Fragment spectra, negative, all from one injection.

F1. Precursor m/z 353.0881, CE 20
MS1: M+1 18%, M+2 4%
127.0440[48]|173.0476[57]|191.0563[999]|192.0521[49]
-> [M-H]- of Chlorogenic Acid (C16H18O9); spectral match. O=C(C=Cc1ccc(O)c(O)c1)OC1CC(O)(C(=O)O)CC(O)C1O. Eluted at 18 s.
Fragment ions: 191.0563 = C7H11O6- quinate

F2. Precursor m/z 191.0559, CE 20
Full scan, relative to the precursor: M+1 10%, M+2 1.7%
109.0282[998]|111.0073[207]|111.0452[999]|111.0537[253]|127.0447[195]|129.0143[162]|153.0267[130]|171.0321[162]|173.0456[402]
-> The ion is C7H11O6-. Possibly formed in the source. Eluted at 18 s.
Fragment ions: 109.0282 = C6H5O2-; 111.0073 = C5H3O3-; 111.0452 = C6H7O2-; 173.0456 = C7H9O5-

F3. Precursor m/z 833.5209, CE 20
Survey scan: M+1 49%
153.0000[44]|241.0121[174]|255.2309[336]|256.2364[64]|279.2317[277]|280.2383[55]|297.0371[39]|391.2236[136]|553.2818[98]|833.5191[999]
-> PI 16:0_18:2, C43H79O13P, [M-H]-; phosphatidylinositol by its class-specific fragments. Double-bond positions are not determined. Eluted at 222 s.
Fragment ions: 255.2309 = C16H31O2-; 279.2317 = C18H31O2-; 833.5191 = C43H78O13P- (precursor)

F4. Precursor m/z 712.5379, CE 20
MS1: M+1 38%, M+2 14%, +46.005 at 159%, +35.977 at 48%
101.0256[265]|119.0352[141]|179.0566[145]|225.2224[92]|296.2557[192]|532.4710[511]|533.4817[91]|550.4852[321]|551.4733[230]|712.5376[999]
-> C40H74NO9-; most likely C40H75NO9 as [M-H]-. No structure assigned. Class: Sphingolipids. Eluted at 227 s.
Fragment ions: 101.0256 = C4H5O3-; 119.0352 = C4H7O4-; 179.0566 = C6H11O6-; 225.2224 = C15H29O-; 532.4710 = C34H62NO3-; 533.4817 = C31H65O6-; 550.4852 = C34H64NO4-; 551.4733 = C34H63O5-; 712.5376 = C40H74NO9- (precursor)

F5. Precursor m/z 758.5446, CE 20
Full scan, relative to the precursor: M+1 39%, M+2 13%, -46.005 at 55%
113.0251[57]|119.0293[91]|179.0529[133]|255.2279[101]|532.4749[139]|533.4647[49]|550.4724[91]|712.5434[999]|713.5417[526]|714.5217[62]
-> The ion is C41H76NO11-. Class: Sphingolipids. Eluted at 227 s.
Fragment ions: 113.0251 = C5H5O3-; 532.4749 = C34H62NO3-; 550.4724 = C30H64NO7-; 712.5434 = C40H74NO9-; 714.5217 = C39H72NO10-

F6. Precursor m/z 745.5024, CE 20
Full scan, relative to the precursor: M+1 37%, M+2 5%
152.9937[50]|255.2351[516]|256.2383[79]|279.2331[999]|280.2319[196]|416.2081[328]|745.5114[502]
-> phosphatidylglycerol (or its isomer BMP); PG 16:0_18:2; C40H75O10P; [M-H]-. Eluted at 230 s.
Fragment ions: 255.2351 = C16H31O2-; 279.2331 = C18H31O2-; 745.5114 = C40H74O10P- (precursor)

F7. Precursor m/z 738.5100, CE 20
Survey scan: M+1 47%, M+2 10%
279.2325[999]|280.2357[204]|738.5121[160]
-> phosphatidylethanolamine; PE 18:2_18:2; C41H74NO8P; [M-H]-. Eluted at 241 s.
Fragment ions: 279.2325 = C18H31O2-; 738.5121 = C41H73NO8P- (precursor)

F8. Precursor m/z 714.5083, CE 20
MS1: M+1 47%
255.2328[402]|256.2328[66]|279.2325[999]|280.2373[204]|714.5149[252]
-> phosphatidylethanolamine; PE 16:0_18:2; C39H74NO8P; [M-H]-. Eluted at 252 s.
Fragment ions: 255.2328 = C16H31O2-; 279.2325 = C18H31O2-; 714.5149 = C39H73NO8P- (precursor)

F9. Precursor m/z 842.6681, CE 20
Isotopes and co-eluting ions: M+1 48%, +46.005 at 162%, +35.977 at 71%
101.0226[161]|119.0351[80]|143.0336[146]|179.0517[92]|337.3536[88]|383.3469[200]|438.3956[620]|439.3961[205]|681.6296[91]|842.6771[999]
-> [M-H]- of HexCer 42:1;O4, C48H93NO10. Eluted at 318 s.
Fragment ions: 101.0226 = C4H5O3-; 119.0351 = C4H7O4-; 143.0336 = C6H7O4-; 179.0517 = C13H7O-; 438.3956 = C27H52NO3-; 842.6771 = C48H92NO10- (precursor)

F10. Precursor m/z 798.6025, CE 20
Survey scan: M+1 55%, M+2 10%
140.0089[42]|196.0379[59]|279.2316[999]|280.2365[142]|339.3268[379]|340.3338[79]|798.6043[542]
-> PE 18:2_22:0, C45H86NO8P, [M-H]-; phosphatidylethanolamine by its class-specific fragments. Chain lengths come from the fragments; sn-positions and double-bond positions are open. Eluted at 333 s.
Fragment ions: 196.0379 = C5H11NO5P-; 279.2316 = C18H31O2-; 339.3268 = C22H43O2-; 798.6043 = C45H85NO8P- (precursor)

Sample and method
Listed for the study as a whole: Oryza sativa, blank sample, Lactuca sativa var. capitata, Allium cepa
Mass spectrometer: Waters Xevo G2 Q-Tof
Sample metadata: organism: Malus domestica; tissue: fruit storage parenchyma(fruit flesh)
Data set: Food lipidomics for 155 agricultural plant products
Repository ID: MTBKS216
